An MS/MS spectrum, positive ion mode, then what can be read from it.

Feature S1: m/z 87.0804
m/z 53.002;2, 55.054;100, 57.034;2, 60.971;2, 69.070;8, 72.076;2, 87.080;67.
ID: Likely formula C5H10O ([M+H]+, ion C5H11O+). Class: Organooxygen compounds. Estimated probability 0.98. Observed at 22.6 min.
Peak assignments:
- 55.054 C4H7+
- 69.070 C5H9+
- 87.080 C5H11O+ (precursor)
Possible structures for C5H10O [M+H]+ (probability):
- Isovaleraldehyde, CC(C)CC=O 0.25
- 2-Pentanone, CCCC(C)=O 0.07
- Pentanal, CCCCC=O 0.07
- 2-methylbutanal, CCC(C)C=O 0.04
- 3-Pentanone, CCC(=O)CC 0.03
- other 0.54

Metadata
Instrument: Q Exactive HF
This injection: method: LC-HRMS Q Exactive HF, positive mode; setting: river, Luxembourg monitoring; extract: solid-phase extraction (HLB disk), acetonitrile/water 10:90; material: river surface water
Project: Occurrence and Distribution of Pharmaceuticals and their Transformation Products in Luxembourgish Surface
